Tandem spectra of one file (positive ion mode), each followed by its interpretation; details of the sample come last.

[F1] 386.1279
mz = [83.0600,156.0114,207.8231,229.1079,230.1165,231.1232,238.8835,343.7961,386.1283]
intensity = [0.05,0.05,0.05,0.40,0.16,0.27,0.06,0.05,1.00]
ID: Ion C18H20N5O3S+, likely [M+H]+ of C18H19N5O3S; structure open. Likely class: Benzene and substituted derivatives. Eluted at 4.4 min.
Peaks: 83.0600 C4H7N2+; 156.0114 C6H6NO2S+; 229.1079 C12H13N4O+ loss of C6H7NO2S; 231.1232 C12H15N4O+ loss of C6H5NO2S; 386.1283 precursor
Structure candidates for C18H19N5O3S [M+H]+, most likely first: Nc1ccc(S(=O)(=O)Nc2nc3ccccc3nc2N2CCOCC2)cc1 (0.11); not listed (0.89)

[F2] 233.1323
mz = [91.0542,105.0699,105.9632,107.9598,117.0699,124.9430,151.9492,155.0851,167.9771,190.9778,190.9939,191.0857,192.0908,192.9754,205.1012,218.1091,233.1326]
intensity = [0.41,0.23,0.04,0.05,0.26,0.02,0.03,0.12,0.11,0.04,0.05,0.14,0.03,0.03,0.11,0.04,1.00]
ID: The ion is C18H17+. Eluted at 3.7 min.
Peaks: 91.0542 C7H7+ loss of C11H10; 105.0699 C8H9+ loss of C10H8; 117.0699 C9H9+ loss of C9H8; 155.0851 C12H11+ loss of C6H6; 191.0857 C15H11+ loss of C3H6; 205.1012 C16H13+ loss of C2H4; 233.1326 precursor

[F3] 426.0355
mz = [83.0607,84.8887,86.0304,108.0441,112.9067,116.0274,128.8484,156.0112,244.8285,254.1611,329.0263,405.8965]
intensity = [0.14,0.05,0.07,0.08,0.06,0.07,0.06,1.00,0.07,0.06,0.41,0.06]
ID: Ion C15H16N5O4S3+, likely [M+H]+ of C15H15N5O4S3; structure open. Likely class: Benzene and substituted derivatives. Eluted at 3.1 min.
Peaks: 83.0607 C4H7N2+; 108.0441 C6H6NO+; 116.0274 C3H6N3S+; 156.0112 C6H6NO2S+; 329.0263 C10H11N5O4S2+•
Structure candidates for C15H15N5O4S3 [M+H]+, most likely first: Cc1nnc(NS(=O)(=O)c2ccc(NS(=O)(=O)c3ccc(N)cc3)cc2)s1 (in silico) (0.22); not listed (0.78)

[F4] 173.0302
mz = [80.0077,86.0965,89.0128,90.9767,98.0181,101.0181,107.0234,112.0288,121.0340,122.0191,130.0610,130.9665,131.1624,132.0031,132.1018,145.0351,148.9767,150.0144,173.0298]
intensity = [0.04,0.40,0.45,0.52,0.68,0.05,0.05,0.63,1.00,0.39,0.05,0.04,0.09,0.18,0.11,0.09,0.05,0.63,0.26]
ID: No annotation. Eluted at 2.9 min.

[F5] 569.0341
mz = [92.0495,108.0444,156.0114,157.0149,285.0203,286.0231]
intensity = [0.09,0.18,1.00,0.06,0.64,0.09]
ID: The ion is C20H19Cl2N8O4S2+. Likely class: Benzene and substituted derivatives. Eluted at 2.4 min.
Peaks: 92.0495 C6H6N+; 108.0444 C6H6NO+

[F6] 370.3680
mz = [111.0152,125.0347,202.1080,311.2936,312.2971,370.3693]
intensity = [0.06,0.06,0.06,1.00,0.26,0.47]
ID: The ion is C23H48NO2+. Eluted at 5.8 min.
Peaks: 311.2936 C20H39O2+ loss of C3H9N; 370.3693 precursor

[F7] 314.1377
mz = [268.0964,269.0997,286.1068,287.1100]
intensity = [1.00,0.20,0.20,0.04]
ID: [M+H]+ of C18H19NO4: Coumarin 314, CCOC(=O)c1cc2cc3c4c(c2oc1=O)CCCN4CCC3. Likely class: Coumarins and derivatives. Eluted at 4.6 min.
Peaks: 268.0964 C16H14NO3+ loss of C2H6O; 286.1068 C16H16NO4+ loss of C2H4
Structure candidates for C18H19NO4 [M+H]+, most likely first: Coumarin 314, CCOC(=O)c1cc2cc3c4c(c2oc1=O)CCCN4CCC3 (0.94); not listed (0.06)

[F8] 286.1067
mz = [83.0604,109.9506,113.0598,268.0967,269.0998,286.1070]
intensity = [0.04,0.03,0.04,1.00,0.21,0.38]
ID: Ion C16H16NO4+, likely [M+H]+ of C16H15NO4; structure open. Eluted at 4.2 min.
Peaks: 113.0598 C6H9O2+ loss of C10H7NO2; 268.0967 C16H14NO3+ loss of H2O; 286.1070 precursor
Structure candidates for C16H15NO4 [M+H]+, most likely first: Coumarin 343, O=C(O)c1cc2cc3c4c(c2oc1=O)CCCN4CCC3 (0.50); not listed (0.50)

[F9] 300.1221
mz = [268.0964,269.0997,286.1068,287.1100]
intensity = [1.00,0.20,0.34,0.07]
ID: Ion C17H18NO4+, likely [M+H]+ of C17H17NO4; structure open. Likely class: Coumarins and derivatives. Eluted at 4.2 min.
Peaks: 268.0964 C16H14NO3+ loss of CH4O; 286.1068 C16H16NO4+ loss of CH2
Structure candidates for C17H17NO4 [M+H]+, most likely first: COC(=O)c1cc2cc3c4c(c2oc1=O)CCCN4CCC3 (in silico) (0.20); not listed (0.80)

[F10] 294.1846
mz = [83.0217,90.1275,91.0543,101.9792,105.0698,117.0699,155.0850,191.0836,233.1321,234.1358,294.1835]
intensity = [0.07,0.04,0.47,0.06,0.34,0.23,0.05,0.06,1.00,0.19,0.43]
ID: The ion is C20H24NO+. Likely class: Dibenzocycloheptenes. Eluted at 3.8 min.
Peaks: 91.0543 C7H7+; 105.0698 C8H9+ loss of C12H15NO; 117.0699 C9H9+ loss of C11H15NO; 155.0850 C12H11+ loss of C8H13NO; 233.1321 C18H17+ loss of C2H7NO; 294.1835 precursor

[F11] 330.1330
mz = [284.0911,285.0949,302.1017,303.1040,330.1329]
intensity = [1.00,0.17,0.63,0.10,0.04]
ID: Ion C18H20NO5+, likely [M+H]+ of C18H19NO5; structure open. Eluted at 3.6 min.
Peaks: 284.0911 C16H14NO4+ loss of C2H6O; 302.1017 C16H16NO5+ loss of C2H4; 330.1329 precursor

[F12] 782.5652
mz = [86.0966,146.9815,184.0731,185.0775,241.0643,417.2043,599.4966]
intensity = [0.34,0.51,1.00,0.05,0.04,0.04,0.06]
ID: The ion is C42H82NNaO8P+. Likely class: Glycerophospholipids. Eluted at 5.1 min.
Peaks: 86.0966 C5H12N+; 146.9815 C2H5NaO4P+

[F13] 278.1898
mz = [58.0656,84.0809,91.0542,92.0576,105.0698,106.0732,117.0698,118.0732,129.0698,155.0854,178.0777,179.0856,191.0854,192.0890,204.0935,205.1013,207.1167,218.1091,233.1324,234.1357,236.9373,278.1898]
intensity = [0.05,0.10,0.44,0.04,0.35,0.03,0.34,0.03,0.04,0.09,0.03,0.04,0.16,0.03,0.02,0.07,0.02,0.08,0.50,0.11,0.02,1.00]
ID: Neutral formula C20H23N ([M+H]+); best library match Amitriptyline, SMILES CN(C)CCC=C1c2ccccc2CCc2ccccc21. Compound class: Benzenoids / Dibenzocycloheptenes. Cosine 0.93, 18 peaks. Eluted at 3.6 min.
Peaks: 58.0656 C3H8N+ dimethyliminium; 84.0809 C5H10N+ loss of C15H14; 91.0542 C7H7+ benzyl/tropylium; 105.0698 C8H9+ loss of C12H15N; 117.0698 C9H9+ loss of C11H15N; 129.0698 C10H9+ loss of C10H15N; 155.0854 C12H11+ loss of C8H13N; 179.0856 C14H11+ loss of C6H13N; 191.0854 C15H11+ loss of C5H13N; 205.1013 C16H13+ from *C=C1c2ccccc2CCc2ccccc21; 207.1167 C16H15+ from *C=C1c2ccccc2CCc2ccccc21; 218.1091 C17H14+•; 233.1324 C18H17+ loss of C2H7N; 278.1898 precursor

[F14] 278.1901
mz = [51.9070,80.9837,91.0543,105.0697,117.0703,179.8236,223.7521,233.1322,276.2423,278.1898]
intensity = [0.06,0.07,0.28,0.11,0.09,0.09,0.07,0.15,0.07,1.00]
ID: The ion is C20H24N+. Eluted at 5.7 min.
Peaks: 91.0543 C7H7+ loss of C13H17N; 105.0697 C8H9+ loss of C12H15N; 117.0703 C9H9+ loss of C11H15N; 233.1322 C18H17+ loss of C2H7N; 278.1898 precursor

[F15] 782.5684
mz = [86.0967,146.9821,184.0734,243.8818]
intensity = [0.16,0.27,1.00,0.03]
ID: The ion is C42H82NNaO8P+. Likely class: Glycerophospholipids. Eluted at 5.7 min.
Peaks: 86.0967 C5H12N+; 146.9821 C2H5NaO4P+

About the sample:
Mass spectrometer: Q Exactive
Preparation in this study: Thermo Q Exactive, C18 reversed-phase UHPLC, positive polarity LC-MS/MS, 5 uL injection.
Method: C18 RP-UHPLC, Q Exactive, positive mode
Run type: standard
